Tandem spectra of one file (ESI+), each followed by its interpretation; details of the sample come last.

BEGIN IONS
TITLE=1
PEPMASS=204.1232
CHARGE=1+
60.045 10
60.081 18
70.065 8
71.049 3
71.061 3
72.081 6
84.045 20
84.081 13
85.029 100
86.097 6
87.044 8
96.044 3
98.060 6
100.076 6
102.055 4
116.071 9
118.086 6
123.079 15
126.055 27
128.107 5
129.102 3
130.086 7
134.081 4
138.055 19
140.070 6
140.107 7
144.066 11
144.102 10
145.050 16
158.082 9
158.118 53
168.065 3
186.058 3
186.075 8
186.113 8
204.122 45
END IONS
The ion is C9H18NO4+. (p = 1.00). Observed at 0.4 min.
Assigned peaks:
60.045: C2H6NO+
60.081: C3H10N+
70.065: C4H8N+
72.081: C4H10N+
84.045: C4H6NO+
84.081: C5H10N+
85.029: C4H5O2+
86.097: C5H12N+
87.044: C4H7O2+
98.060: C5H8NO+
100.076: C5H10NO+
102.055: C4H8NO2+
116.071: C5H10NO2+ (loss of C4H8O2)
118.086: C5H12NO2+ (loss of C4H6O2)
126.055: C6H8NO2+ (loss of C3H10O2)
128.107: C7H14NO+ (loss of C2H4O3)
130.086: C6H12NO2+ (loss of C3H6O2)
138.055: C7H8NO2+ (loss of C2H10O2)
140.070: C7H10NO2+ (loss of C2H8O2)
140.107: C8H14NO+ (loss of CH2O2 + H2O)
144.066: C6H10NO3+ (loss of C3H8O)
144.102: C7H14NO2+ (loss of C2H4O2)
145.050: C6H9O4+ (loss of C3H9N)
158.082: C7H12NO3+ (loss of C2H6O)
158.118: C8H16NO2+ (loss of CH2O2)
186.113: C9H16NO3+ (loss of H2O)
204.122: precursor

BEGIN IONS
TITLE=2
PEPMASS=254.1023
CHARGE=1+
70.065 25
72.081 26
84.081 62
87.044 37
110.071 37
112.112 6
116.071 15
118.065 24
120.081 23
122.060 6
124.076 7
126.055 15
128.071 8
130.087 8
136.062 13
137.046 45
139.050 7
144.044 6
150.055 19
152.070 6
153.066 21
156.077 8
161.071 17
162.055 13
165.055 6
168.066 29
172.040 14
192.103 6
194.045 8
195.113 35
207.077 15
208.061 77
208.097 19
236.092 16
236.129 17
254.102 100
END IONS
The ion is C12H16NO5+. (p = 0.99). Observed at 0.4 min.
Assigned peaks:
70.065: C4H8N+
72.081: C4H10N+
84.081: C5H10N+
87.044: C4H7O2+
116.071: C5H10NO2+
118.065: C8H8N+
120.081: C8H10N+
122.060: C7H8NO+
124.076: C7H10NO+
126.055: C6H8NO2+
128.071: C6H10NO2+
130.087: C6H12NO2+
144.044: C9H6NO+
150.055: C8H8NO2+
152.070: C8H10NO2+
162.055: C9H8NO2+ (loss of C3H8O3)
165.055: C9H9O3+ (loss of C3H7NO2)
168.066: C8H10NO3+ (loss of C4H6O2)
172.040: C10H6NO2+ (loss of C2H10O3)
194.045: C9H8NO4+ (loss of C3H8O)
208.061: C10H10NO4+ (loss of C2H6O)
208.097: C11H14NO3+ (loss of CH2O2)
236.092: C12H14NO4+ (loss of H2O)
254.102: precursor

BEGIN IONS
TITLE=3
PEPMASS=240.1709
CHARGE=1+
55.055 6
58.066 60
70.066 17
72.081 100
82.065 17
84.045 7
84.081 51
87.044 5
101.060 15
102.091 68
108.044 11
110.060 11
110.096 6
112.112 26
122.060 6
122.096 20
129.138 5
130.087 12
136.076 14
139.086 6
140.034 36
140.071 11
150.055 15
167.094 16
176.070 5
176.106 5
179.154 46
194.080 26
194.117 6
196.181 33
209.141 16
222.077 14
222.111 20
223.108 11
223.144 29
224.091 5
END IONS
Tentative composition C12H22N3O2+. (p = 0.75). Observed at 0.5 min.
Assigned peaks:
55.055: C4H7+
58.066: C3H8N+
70.066: C4H8N+
72.081: C4H10N+
82.065: C5H8N+
84.045: C4H6NO+
84.081: C5H10N+
87.044: C4H7O2+
101.060: C5H9O2+
102.091: C5H12NO+
108.044: C6H6NO+
110.060: C6H8NO+
110.096: C7H12N+
112.112: C7H14N+
122.060: C7H8NO+
122.096: C8H12N+
129.138: C7H17N2+
130.087: C6H12NO2+
136.076: C8H10NO+
139.086: C7H11N2O+
140.071: C7H10NO2+
167.094: C9H13NO2+•
176.106: C11H14NO+ (loss of CH8N2O)
179.154: C11H19N2+ (loss of CH3NO2)
194.117: C11H16NO2+ (loss of CH6N2)
196.181: C11H22N3+ (loss of CO2)
223.144: C12H19N2O2+ (loss of NH3)

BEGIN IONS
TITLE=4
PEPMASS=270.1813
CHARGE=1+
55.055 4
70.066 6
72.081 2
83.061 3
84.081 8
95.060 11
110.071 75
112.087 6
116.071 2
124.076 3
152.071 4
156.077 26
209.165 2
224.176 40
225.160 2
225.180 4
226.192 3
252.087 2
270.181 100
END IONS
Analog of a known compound (CCCCCC(CC)NC(Cc1cnc[nH]1)C(=O)O); mass difference +1.9793, +O -CH2. (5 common, 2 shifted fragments) That gives C13H23N3O3 ([M+H]+). The scaffold is a hypothesis. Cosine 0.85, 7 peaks. Observed at 0.5 min.
Assigned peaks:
83.061: C4H7N2+
95.060: C5H7N2+
110.071: C5H8N3+
112.087: C5H10N3+
156.077: C6H10N3O2+
224.176: C12H22N3O+ (loss of CH2O2)
226.192: C12H24N3O+ (loss of CO2)
270.181: precursor

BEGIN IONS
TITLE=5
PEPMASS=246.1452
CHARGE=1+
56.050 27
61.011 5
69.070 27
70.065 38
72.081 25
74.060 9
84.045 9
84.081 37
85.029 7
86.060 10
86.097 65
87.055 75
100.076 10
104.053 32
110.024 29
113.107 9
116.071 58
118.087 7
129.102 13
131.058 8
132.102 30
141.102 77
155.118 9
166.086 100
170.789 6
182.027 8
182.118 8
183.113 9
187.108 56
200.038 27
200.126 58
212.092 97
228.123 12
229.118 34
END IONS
Ion C10H20N3O4+, likely [M+H]+ of C10H19N3O4; structure open. Likely class: Carboxylic acids and derivatives. (p = 0.96). Observed at 0.6 min.
Assigned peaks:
56.050: C3H6N+
69.070: C5H9+
70.065: C4H8N+
72.081: C4H10N+
74.060: C3H8NO+
84.045: C4H6NO+
84.081: C5H10N+
85.029: C4H5O2+
86.060: C4H8NO+
86.097: C5H12N+
87.055: C3H7N2O+
100.076: C5H10NO+
110.024: C5H4NO2+
113.107: C6H13N2+
116.071: C5H10NO2+
118.087: C5H12NO2+
129.102: C6H13N2O+
132.102: C6H14NO2+
141.102: C7H13N2O+
155.118: C8H15N2O+ (loss of C2H5NO3)
166.086: C9H12NO2+ (loss of CH8N2O2)
183.113: C9H15N2O2+ (loss of CH5NO2)
187.108: C8H15N2O3+ (loss of C2H5NO)
229.118: C10H17N2O4+ (loss of NH3)

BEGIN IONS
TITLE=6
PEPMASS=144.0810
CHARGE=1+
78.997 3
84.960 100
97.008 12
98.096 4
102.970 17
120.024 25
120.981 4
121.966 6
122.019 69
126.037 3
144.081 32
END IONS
Unknown. Observed at 0.9 min.

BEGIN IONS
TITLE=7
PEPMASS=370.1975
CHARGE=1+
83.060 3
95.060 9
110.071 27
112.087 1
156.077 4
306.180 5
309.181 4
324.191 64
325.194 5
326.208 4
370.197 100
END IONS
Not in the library, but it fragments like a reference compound (O=C(O)C(Cc1cnc[nH]1)NC1CCCC1) offset by +146.0579 = +C6H10O4. (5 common, 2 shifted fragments) Formula C17H27N3O6, [M+H]+. Treat the relationship as a lead only. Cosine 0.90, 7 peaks. Observed at 2.1 min.
Assigned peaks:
83.060: C4H7N2+
95.060: C5H7N2+
110.071: C5H8N3+
112.087: C5H10N3+
156.077: C6H10N3O2+
324.191: C16H26N3O4+ (loss of CH2O2)
326.208: C16H28N3O4+ (loss of CO2)
370.197: precursor

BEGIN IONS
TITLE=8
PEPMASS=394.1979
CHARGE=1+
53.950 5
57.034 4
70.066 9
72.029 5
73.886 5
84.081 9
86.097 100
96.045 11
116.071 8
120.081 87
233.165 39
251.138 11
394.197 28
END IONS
Ion C19H28N3O6+, likely [M+H]+ of C19H27N3O6; structure open. Likely class: Carboxylic acids and derivatives. (p = 0.97). Observed at 2.2 min.
Assigned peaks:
57.034: C3H5O+
70.066: C4H8N+
84.081: C5H10N+
86.097: C5H12N+
96.045: C5H6NO+
116.071: C5H10NO2+
120.081: C8H10N+
233.165: C14H21N2O+
394.197: precursor
Structure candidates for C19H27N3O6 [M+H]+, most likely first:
0.51 Ile-Phe-Asp, CCC(C)C(N)C(=O)NC(Cc1ccccc1)C(=O)NC(CC(=O)O)C(=O)O
0.09 Leu-Phe-Asp, CC(C)CC(N)C(=O)NC(Cc1ccccc1)C(=O)NC(CC(=O)O)C(=O)O
0.40 none of these

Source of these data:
Sample origin: Mus musculus
Mass spectrometer: Q Exactive
Study design: Fecal metabolomics of male C57BL/6N mice in a sleep deprivation and social defeat stress study, sampled at four time points (surgery, pre-sleep deprivation, post-stress, necropsy). Mice received either MV or BBS treatment, and control groups include ad libitum sleep and home cage animals.
Treatment: MV
Method: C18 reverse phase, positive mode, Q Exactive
Extract: methanol-water (1:1)
Material: stool
Time: necropsy
Strain: C57BL/6N
Sleep: sleep deprivation
Latitude and longitude as deposited: 42.06 N, 87.67 W
Dataset: ONR Primary - Stool
